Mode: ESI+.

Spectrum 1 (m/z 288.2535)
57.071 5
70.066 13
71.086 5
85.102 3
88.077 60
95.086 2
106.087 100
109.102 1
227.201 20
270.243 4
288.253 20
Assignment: Neutral formula C16H33NO3 ([M+H]+); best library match Lauryl diethanolamide, SMILES CCCCCCCCCCCC(=O)N(CCO)CCO. Chain isomers are possible. Retention 243 s.
Peak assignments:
  288.253 C16H34NO3+ precursor
  270.243 C16H32NO2+ loss of H2O
  227.201 C14H27O2+ loss of C2H7NO
  109.102 C8H13+
  106.087 C4H12NO2+
  95.086 C7H11+
  88.077 C4H10NO+
  85.102 C6H13+
  71.086 C5H11+
  70.066 C4H8N+
  57.071 C4H9+

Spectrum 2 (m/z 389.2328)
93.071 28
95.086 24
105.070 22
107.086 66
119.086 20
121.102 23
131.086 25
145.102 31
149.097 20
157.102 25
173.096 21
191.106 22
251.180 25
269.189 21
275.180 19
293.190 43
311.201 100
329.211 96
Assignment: Level 3: related to the [M+H-H2O]+ ion of Blinin, CC(=O)OCC12CCC(C)C(C)(CCC3=CC(=O)OC3)C1CC(O)C=C2CO, with +CH2 (+14.0157 Da). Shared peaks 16, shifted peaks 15. That gives C23H33O5+. The scaffold is a hypothesis. Retention 231 s.
Peak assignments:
  329.211 C21H29O3+ loss of C2H4O2
  311.201 C21H27O2+ loss of C2H6O3
  293.190 C21H25O+ loss of C2H8O4
  251.180 C19H23+
  157.102 C12H13+
  149.097 C10H13O+
  145.102 C11H13+
  131.086 C10H11+
  119.086 C9H11+
  107.086 C8H11+
  105.070 C8H9+
  95.086 C7H11+
  93.071 C7H9+

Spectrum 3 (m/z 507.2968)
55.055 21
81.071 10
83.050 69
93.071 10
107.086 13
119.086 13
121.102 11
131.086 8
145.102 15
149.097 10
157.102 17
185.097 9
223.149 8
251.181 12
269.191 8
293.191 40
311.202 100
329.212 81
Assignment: Likely formula C28H42O8 ([M+H]+, ion C28H43O8+). Likely class: Steroids and steroid derivatives. (p = 0.96). Retention 243 s.
Peak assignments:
  329.212 C21H29O3+
  311.202 C21H27O2+
  269.191 C19H25O+
  251.181 C19H23+
  223.149 C17H19+
  185.097 C13H13O+
  157.102 C12H13+
  149.097 C10H13O+
  145.102 C11H13+
  131.086 C10H11+
  119.086 C9H11+
  107.086 C8H11+
  93.071 C7H9+
  83.050 C5H7O+
  81.071 C6H9+
  55.055 C4H7+

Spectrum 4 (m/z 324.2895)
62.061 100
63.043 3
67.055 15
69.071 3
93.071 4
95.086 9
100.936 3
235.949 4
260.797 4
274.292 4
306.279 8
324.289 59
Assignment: Level 3: NAE 18:2 | C20H37NO2 | [M+H]+. Retention 259 s.
Peak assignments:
  324.289 C20H38NO2+ precursor
  306.279 C20H36NO+ loss of H2O
  95.086 C7H11+
  93.071 C7H9+
  67.055 C5H7+
  62.061 C2H8NO+

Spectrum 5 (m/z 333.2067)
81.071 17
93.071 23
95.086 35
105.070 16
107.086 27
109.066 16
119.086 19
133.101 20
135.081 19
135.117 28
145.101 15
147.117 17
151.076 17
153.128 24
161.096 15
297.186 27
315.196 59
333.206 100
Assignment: Ion formula C20H29O4+; adduct and structure open. (p = 1.00). Retention 242 s.
Peak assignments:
  333.206 C20H29O4+ precursor
  315.196 C20H27O3+ loss of H2O
  297.186 C20H25O2+ loss of 2 H2O
  161.096 C11H13O+
  153.128 C10H17O+
  151.076 C9H11O2+
  147.117 C11H15+
  145.101 C11H13+
  135.117 C10H15+
  135.081 C9H11O+
  119.086 C9H11+
  109.066 C7H9O+
  107.086 C8H11+
  105.070 C8H9+
  95.086 C7H11+
  93.071 C7H9+
  81.071 C6H9+

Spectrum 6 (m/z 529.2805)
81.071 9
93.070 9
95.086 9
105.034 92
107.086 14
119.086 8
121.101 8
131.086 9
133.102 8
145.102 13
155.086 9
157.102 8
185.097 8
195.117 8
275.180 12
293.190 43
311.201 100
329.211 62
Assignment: Likely formula C30H40O8 ([M+H]+, ion C30H41O8+). (p = 0.96). Retention 231 s.
Peak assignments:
  329.211 C21H29O3+
  311.201 C21H27O2+
  293.190 C21H25O+
  275.180 C21H23+
  195.117 C15H15+
  185.097 C13H13O+
  157.102 C12H13+
  155.086 C12H11+
  145.102 C11H13+
  131.086 C10H11+
  119.086 C9H11+
  107.086 C8H11+
  105.034 C7H5O+
  95.086 C7H11+
  93.070 C7H9+
  81.071 C6H9+

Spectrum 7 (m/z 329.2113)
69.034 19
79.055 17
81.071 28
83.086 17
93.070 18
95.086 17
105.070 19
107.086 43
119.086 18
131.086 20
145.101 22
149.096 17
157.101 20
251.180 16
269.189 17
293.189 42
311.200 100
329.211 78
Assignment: Ion formula C21H29O3+; adduct and structure open. (p = 1.00). Retention 250 s.
Peak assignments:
  329.211 C21H29O3+ precursor
  311.200 C21H27O2+ loss of H2O
  251.180 C19H23+ loss of C2H6O3
  157.101 C12H13+
  149.096 C10H13O+
  145.101 C11H13+
  131.086 C10H11+
  119.086 C9H11+
  107.086 C8H11+
  105.070 C8H9+
  95.086 C7H11+
  93.070 C7H9+
  83.086 C6H11+
  81.071 C6H9+
  79.055 C6H7+
  69.034 C4H5O+

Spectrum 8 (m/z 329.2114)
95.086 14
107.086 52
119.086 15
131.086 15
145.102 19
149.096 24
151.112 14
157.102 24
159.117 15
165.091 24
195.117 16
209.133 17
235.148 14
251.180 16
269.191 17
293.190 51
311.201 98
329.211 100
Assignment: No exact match. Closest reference: Iloprost, CC#CCC(C)C(O)C=CC1C(O)CC2CC(=CCCCC(=O)O)CC21 ([M+H-H2O]+ 343.2268), shifted by -14.0157 (-CH2). (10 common, 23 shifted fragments) Ion formula C21H29O3+. The link is tentative. Co-elutes with scan 6, which gives this ion as a fragment: possibly formed in the source. Retention 235 s.
Peak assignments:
  329.211 C21H29O3+ precursor
  311.201 C21H27O2+ loss of H2O
  293.190 C21H25O+ loss of 2 H2O
  251.180 C19H23+ loss of C2H6O3
  209.133 C16H17+
  195.117 C15H15+
  165.091 C10H13O2+
  159.117 C12H15+
  157.102 C12H13+
  149.096 C10H13O+
  145.102 C11H13+
  131.086 C10H11+
  119.086 C9H11+
  107.086 C8H11+
  95.086 C7H11+

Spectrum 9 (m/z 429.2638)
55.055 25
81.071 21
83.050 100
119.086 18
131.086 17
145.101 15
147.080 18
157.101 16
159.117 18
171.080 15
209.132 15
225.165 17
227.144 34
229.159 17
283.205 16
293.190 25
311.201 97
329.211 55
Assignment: Ion formula C26H37O5+; adduct and structure open. (p = 1.00). Retention 228 s.
Peak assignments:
  329.211 C21H29O3+
  311.201 C21H27O2+
  293.190 C21H25O+
  229.159 C16H21O+
  227.144 C16H19O+
  225.165 C17H21+
  209.132 C16H17+
  159.117 C12H15+
  157.101 C12H13+
  147.080 C10H11O+
  145.101 C11H13+
  131.086 C10H11+
  119.086 C9H11+
  83.050 C5H7O+
  81.071 C6H9+
  55.055 C4H7+

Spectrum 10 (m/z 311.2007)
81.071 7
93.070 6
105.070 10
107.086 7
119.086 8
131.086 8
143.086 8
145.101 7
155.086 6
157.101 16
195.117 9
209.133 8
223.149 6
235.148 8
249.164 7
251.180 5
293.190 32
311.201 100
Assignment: Ion formula C21H27O2+; adduct and structure open. Possibly formed in the source. (p = 1.00). Retention 235 s.
Peak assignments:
  311.201 C21H27O2+ precursor
  293.190 C21H25O+ loss of H2O
  251.180 C19H23+ loss of C2H4O2
  249.164 C19H21+ loss of C2H6O2
  235.148 C18H19+ loss of C3H8O2
  223.149 C17H19+ loss of C4H8O2
  209.133 C16H17+
  195.117 C15H15+
  157.101 C12H13+
  155.086 C12H11+
  145.101 C11H13+
  143.086 C11H11+
  131.086 C10H11+
  119.086 C9H11+
  107.086 C8H11+
  105.070 C8H9+
  93.070 C7H9+
  81.071 C6H9+

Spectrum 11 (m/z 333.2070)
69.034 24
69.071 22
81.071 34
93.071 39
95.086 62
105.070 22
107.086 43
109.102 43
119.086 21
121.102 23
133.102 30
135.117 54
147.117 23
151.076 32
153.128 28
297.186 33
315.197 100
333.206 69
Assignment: Ion formula C20H29O4+; adduct and structure open. (p = 1.00). Retention 240 s.
Peak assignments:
  333.206 C20H29O4+ precursor
  315.197 C20H27O3+ loss of H2O
  297.186 C20H25O2+ loss of 2 H2O
  153.128 C10H17O+
  151.076 C9H11O2+
  147.117 C11H15+
  135.117 C10H15+
  119.086 C9H11+
  109.102 C8H13+
  107.086 C8H11+
  105.070 C8H9+
  95.086 C7H11+
  93.071 C7H9+
  81.071 C6H9+
  69.071 C5H9+
  69.034 C4H5O+

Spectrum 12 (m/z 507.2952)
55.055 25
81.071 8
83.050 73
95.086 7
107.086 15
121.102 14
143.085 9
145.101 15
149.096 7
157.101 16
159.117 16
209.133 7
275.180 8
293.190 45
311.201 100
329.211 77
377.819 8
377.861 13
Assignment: Likely formula C28H42O8 ([M+H]+, ion C28H43O8+). (p = 0.95). Retention 249 s.
Peak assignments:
  329.211 C21H29O3+
  311.201 C21H27O2+
  275.180 C21H23+
  209.133 C16H17+
  159.117 C12H15+
  157.101 C12H13+
  149.096 C10H13O+
  145.101 C11H13+
  143.085 C11H11+
  107.086 C8H11+
  95.086 C7H11+
  83.050 C5H7O+
  81.071 C6H9+
  55.055 C4H7+

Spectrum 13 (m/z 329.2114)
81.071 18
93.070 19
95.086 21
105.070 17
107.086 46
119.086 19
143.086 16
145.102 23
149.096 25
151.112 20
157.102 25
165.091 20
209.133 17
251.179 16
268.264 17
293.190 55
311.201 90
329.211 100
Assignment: Ion formula C21H29O3+; adduct and structure open. Possibly formed in the source. (p = 1.00). Retention 238 s.
Peak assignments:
  329.211 C21H29O3+ precursor
  311.201 C21H27O2+ loss of H2O
  293.190 C21H25O+ loss of 2 H2O
  251.179 C19H23+ loss of C2H6O3
  209.133 C16H17+
  165.091 C10H13O2+
  157.102 C12H13+
  151.112 C10H15O+
  149.096 C10H13O+
  145.102 C11H13+
  143.086 C11H11+
  119.086 C9H11+
  107.086 C8H11+
  105.070 C8H9+
  95.086 C7H11+
  93.070 C7H9+
  81.071 C6H9+

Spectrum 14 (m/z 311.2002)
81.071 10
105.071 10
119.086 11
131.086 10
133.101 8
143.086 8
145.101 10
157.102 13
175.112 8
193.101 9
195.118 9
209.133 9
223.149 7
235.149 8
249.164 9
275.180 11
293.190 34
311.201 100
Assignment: Ion formula C21H27O2+; adduct and structure open. (p = 1.00) May be an in-source fragment of scan 9. Retention 230 s.
Peak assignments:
  311.201 C21H27O2+ precursor
  293.190 C21H25O+ loss of H2O
  275.180 C21H23+ loss of 2 H2O
  249.164 C19H21+ loss of C2H6O2
  235.149 C18H19+ loss of C3H8O2
  223.149 C17H19+ loss of C4H8O2
  209.133 C16H17+
  195.118 C15H15+
  193.101 C15H13+
  175.112 C12H15O+
  157.102 C12H13+
  145.101 C11H13+
  143.086 C11H11+
  131.086 C10H11+
  119.086 C9H11+
  105.071 C8H9+
  81.071 C6H9+

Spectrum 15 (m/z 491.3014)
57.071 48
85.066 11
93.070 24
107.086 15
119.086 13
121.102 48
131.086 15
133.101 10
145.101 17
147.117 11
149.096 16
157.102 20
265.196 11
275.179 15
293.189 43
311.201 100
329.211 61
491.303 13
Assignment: Ion formula C28H43O7+; adduct and structure open. Likely class: Steroids and steroid derivatives. (p = 0.99). Retention 237 s.
Peak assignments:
  491.303 C28H43O7+ precursor
  329.211 C21H29O3+
  311.201 C21H27O2+
  265.196 C20H25+
  157.102 C12H13+
  149.096 C10H13O+
  147.117 C11H15+
  145.101 C11H13+
  131.086 C10H11+
  119.086 C9H11+
  107.086 C8H11+
  93.070 C7H9+
  85.066 C5H9O+
  57.071 C4H9+

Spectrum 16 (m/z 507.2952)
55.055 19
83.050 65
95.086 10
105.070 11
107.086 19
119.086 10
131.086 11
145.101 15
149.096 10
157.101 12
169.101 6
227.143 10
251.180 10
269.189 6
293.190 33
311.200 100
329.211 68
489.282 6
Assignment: Likely formula C28H42O8 ([M+H]+, ion C28H43O8+). Likely class: Steroids and steroid derivatives. (p = 0.96). Retention 252 s.
Peak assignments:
  329.211 C21H29O3+
  311.200 C21H27O2+
  251.180 C19H23+
  227.143 C16H19O+
  169.101 C13H13+
  157.101 C12H13+
  149.096 C10H13O+
  145.101 C11H13+
  131.086 C10H11+
  119.086 C9H11+
  107.086 C8H11+
  105.070 C8H9+
  95.086 C7H11+
  83.050 C5H7O+
  55.055 C4H7+

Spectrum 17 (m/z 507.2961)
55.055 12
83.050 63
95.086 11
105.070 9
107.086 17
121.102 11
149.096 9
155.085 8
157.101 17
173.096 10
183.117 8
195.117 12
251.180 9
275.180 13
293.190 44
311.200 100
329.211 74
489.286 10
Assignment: Likely formula C28H42O8 ([M+H]+, ion C28H43O8+). (p = 0.96). Retention 231 s.
Peak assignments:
  489.286 C28H41O7+ loss of H2O
  329.211 C21H29O3+
  311.200 C21H27O2+
  275.180 C21H23+
  251.180 C19H23+
  195.117 C15H15+
  183.117 C14H15+
  173.096 C12H13O+
  157.101 C12H13+
  155.085 C12H11+
  149.096 C10H13O+
  107.086 C8H11+
  105.070 C8H9+
  95.086 C7H11+
  83.050 C5H7O+
  55.055 C4H7+

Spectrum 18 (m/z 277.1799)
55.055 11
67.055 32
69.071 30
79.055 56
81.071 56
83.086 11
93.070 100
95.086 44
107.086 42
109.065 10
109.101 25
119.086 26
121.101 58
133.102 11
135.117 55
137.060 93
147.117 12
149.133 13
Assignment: Ion formula C17H25O3+; adduct and structure open. (p = 1.00). Retention 254 s.
Peak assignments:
  149.133 C11H17+
  147.117 C11H15+
  137.060 C8H9O2+
  135.117 C10H15+
  119.086 C9H11+
  109.101 C8H13+
  109.065 C7H9O+
  107.086 C8H11+
  95.086 C7H11+
  93.070 C7H9+
  83.086 C6H11+
  81.071 C6H9+
  79.055 C6H7+
  69.071 C5H9+
  67.055 C5H7+
  55.055 C4H7+

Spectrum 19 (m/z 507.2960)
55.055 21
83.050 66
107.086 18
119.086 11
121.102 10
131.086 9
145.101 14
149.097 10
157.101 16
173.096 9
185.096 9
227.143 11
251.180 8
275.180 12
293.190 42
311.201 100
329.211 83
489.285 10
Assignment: Likely formula C28H42O8 ([M+H]+, ion C28H43O8+). Likely class: Steroids and steroid derivatives. (p = 0.96). Retention 245 s.
Peak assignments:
  489.285 C28H41O7+ loss of H2O
  329.211 C21H29O3+
  311.201 C21H27O2+
  275.180 C21H23+
  251.180 C19H23+
  185.096 C13H13O+
  173.096 C12H13O+
  157.101 C12H13+
  149.097 C10H13O+
  145.101 C11H13+
  131.086 C10H11+
  119.086 C9H11+
  107.086 C8H11+
  83.050 C5H7O+
  55.055 C4H7+

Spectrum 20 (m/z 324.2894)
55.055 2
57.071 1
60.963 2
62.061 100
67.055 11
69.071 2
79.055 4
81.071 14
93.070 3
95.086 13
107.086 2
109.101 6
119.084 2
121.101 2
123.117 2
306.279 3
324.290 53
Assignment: [M+H]+ of NAE 18:2, C20H37NO2. (p = 0.99). Retention 256 s.
Peak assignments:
  324.290 C20H38NO2+ precursor
  109.101 C8H13+
  95.086 C7H11+
  81.071 C6H9+
  67.055 C5H7+
  62.061 C2H8NO+

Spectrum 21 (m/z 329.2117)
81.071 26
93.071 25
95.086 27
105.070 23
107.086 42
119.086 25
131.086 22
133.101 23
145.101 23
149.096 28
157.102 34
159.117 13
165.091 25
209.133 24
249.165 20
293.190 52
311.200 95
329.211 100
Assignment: Ion formula C21H29O3+; adduct and structure open. (p = 1.00) Co-elutes with scan 19, which gives this ion as a fragment: possibly formed in the source. Retention 243 s.
Peak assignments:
  329.211 C21H29O3+ precursor
  311.200 C21H27O2+ loss of H2O
  293.190 C21H25O+ loss of 2 H2O
  249.165 C19H21+ loss of C2H8O3
  209.133 C16H17+
  165.091 C10H13O2+
  159.117 C12H15+
  157.102 C12H13+
  149.096 C10H13O+
  145.101 C11H13+
  131.086 C10H11+
  119.086 C9H11+
  107.086 C8H11+
  105.070 C8H9+
  95.086 C7H11+
  93.071 C7H9+
  81.071 C6H9+

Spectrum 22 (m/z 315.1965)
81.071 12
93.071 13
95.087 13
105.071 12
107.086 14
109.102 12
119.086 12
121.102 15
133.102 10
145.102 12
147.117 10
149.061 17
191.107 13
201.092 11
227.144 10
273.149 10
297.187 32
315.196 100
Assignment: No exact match. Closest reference: 7-hydroxy-10-(hydroxymethyl)-4,8,11,15-tetramethylbicyclo[11.2.0]pentadeca-4,8,14-trien-6-one, CC1=CC(=O)C(O)C(C)=CC(CO)C(C)CC2C=C(C)C2CC1 ([M+H-H2O]+ 301.2162), shifted by +13.9793 (+O -H2). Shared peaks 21, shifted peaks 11. That gives C20H27O3+. The formula is firmer than the structure. Retention 241 s.
Peak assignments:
  315.196 C20H27O3+ precursor
  297.187 C20H25O2+ loss of H2O
  227.144 C16H19O+ loss of C4H8O2
  201.092 C13H13O2+
  149.061 C9H9O2+
  147.117 C11H15+
  145.102 C11H13+
  119.086 C9H11+
  109.102 C8H13+
  107.086 C8H11+
  105.071 C8H9+
  95.087 C7H11+
  93.071 C7H9+
  81.071 C6H9+

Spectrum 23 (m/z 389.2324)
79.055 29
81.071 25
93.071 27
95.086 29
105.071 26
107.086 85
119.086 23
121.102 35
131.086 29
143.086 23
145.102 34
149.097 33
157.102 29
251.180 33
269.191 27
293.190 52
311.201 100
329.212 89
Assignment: Likely formula C23H32O5 ([M+H]+, ion C23H33O5+). Likely class: Steroids and steroid derivatives. (p = 0.82). Retention 236 s.
Candidates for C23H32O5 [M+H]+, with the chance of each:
  0.07 CC(=O)OC1CCC2(C)C(CC(=O)C3C4CCC(C(C)=O)C4(C)CC(=O)C32)C1 (in silico)
  0.06 CC(=O)OC1CCC2(C)C(C1)C(=O)C=C1C2CCC2(C)C(C(C)=O)CCC12O
  0.87 something else
Peak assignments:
  329.212 C21H29O3+ loss of C2H4O2
  311.201 C21H27O2+ loss of C2H6O3
  293.190 C21H25O+ loss of C2H8O4
  269.191 C19H25O+
  251.180 C19H23+
  157.102 C12H13+
  149.097 C10H13O+
  145.102 C11H13+
  143.086 C11H11+
  131.086 C10H11+
  119.086 C9H11+
  107.086 C8H11+
  105.071 C8H9+
  95.086 C7H11+
  93.071 C7H9+
  81.071 C6H9+
  79.055 C6H7+

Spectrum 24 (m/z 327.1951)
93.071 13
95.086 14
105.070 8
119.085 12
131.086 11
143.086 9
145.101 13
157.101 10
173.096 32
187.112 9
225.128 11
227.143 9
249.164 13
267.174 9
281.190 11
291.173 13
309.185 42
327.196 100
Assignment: Ion formula C21H27O3+; adduct and structure open. (p = 1.00). Retention 227 s.
Peak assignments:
  327.196 C21H27O3+ precursor
  309.185 C21H25O2+ loss of H2O
  281.190 C20H25O+ loss of CH2O2
  267.174 C19H23O+ loss of C2H4O2
  249.164 C19H21+ loss of C2H6O3
  225.128 C16H17O+
  187.112 C13H15O+
  173.096 C12H13O+
  157.101 C12H13+
  145.101 C11H13+
  143.086 C11H11+
  131.086 C10H11+
  119.085 C9H11+
  105.070 C8H9+
  95.086 C7H11+
  93.071 C7H9+

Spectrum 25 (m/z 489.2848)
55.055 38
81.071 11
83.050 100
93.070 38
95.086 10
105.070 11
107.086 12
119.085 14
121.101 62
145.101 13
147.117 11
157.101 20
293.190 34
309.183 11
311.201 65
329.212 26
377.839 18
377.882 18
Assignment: Ion formula C28H41O7+; adduct and structure open. (p = 0.99). Retention 250 s.
Peak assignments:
  329.212 C21H29O3+
  311.201 C21H27O2+
  293.190 C21H25O+
  157.101 C12H13+
  147.117 C11H15+
  145.101 C11H13+
  119.085 C9H11+
  107.086 C8H11+
  105.070 C8H9+
  95.086 C7H11+
  93.070 C7H9+
  83.050 C5H7O+
  81.071 C6H9+
  55.055 C4H7+

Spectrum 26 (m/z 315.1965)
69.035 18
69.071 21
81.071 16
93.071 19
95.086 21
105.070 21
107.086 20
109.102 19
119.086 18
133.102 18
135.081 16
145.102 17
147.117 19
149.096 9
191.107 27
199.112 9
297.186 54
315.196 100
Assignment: Level 3: related to the [M+H-H2O]+ ion of 7-hydroxy-10-(hydroxymethyl)-4,8,11,15-tetramethylbicyclo[11.2.0]pentadeca-4,8,14-trien-6-one, CC1=CC(=O)C(O)C(C)=CC(CO)C(C)CC2C=C(C)C2CC1, with +O -H2 (+13.9793 Da). 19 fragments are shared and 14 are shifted. That gives C20H27O3+. The link is tentative. Retention 239 s.
Peak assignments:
  315.196 C20H27O3+ precursor
  297.186 C20H25O2+ loss of H2O
  199.112 C14H15O+
  149.096 C10H13O+
  147.117 C11H15+
  145.102 C11H13+
  135.081 C9H11O+
  119.086 C9H11+
  109.102 C8H13+
  107.086 C8H11+
  105.070 C8H9+
  95.086 C7H11+
  93.071 C7H9+
  81.071 C6H9+
  69.071 C5H9+
  69.035 C4H5O+

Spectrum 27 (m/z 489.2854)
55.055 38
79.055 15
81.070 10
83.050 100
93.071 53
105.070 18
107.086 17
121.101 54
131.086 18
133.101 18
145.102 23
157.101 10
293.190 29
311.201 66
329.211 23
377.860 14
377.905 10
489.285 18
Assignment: Ion formula C28H41O7+; adduct and structure open. (p = 0.99). Retention 243 s.
Peak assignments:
  489.285 C28H41O7+ precursor
  329.211 C21H29O3+
  311.201 C21H27O2+
  157.101 C12H13+
  145.102 C11H13+
  131.086 C10H11+
  107.086 C8H11+
  105.070 C8H9+
  93.071 C7H9+
  83.050 C5H7O+
  81.070 C6H9+
  79.055 C6H7+
  55.055 C4H7+

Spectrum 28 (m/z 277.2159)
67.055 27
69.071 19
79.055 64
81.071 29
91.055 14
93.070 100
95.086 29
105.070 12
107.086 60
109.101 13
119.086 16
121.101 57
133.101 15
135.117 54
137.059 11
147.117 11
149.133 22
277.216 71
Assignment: Ion formula C18H29O2+; adduct and structure open. (p = 1.00). Retention 255 s.
Peak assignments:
  277.216 C18H29O2+ precursor
  149.133 C11H17+
  147.117 C11H15+
  137.059 C8H9O2+
  135.117 C10H15+
  119.086 C9H11+
  109.101 C8H13+
  107.086 C8H11+
  105.070 C8H9+
  95.086 C7H11+
  93.070 C7H9+
  91.055 C7H7+
  81.071 C6H9+
  79.055 C6H7+
  69.071 C5H9+
  67.055 C5H7+

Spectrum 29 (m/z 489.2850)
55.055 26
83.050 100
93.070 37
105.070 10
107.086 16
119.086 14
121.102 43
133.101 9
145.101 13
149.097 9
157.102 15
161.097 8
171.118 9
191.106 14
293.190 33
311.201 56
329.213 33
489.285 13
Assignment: Ion formula C28H41O7+; adduct and structure open. (p = 0.99). Retention 246 s.
Peak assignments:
  489.285 C28H41O7+ precursor
  329.213 C21H29O3+
  311.201 C21H27O2+
  293.190 C21H25O+
  171.118 C13H15+
  161.097 C11H13O+
  157.102 C12H13+
  149.097 C10H13O+
  145.101 C11H13+
  119.086 C9H11+
  107.086 C8H11+
  105.070 C8H9+
  93.070 C7H9+
  83.050 C5H7O+
  55.055 C4H7+

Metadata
Organism: Marsdenia verrucosa
MS platform: Q Exactive
Method: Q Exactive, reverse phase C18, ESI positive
Material: leaves
Extract: ethyl acetate (100%)
Project: sdiv ecometabolomics toydataset
Tags: ecometabolomics
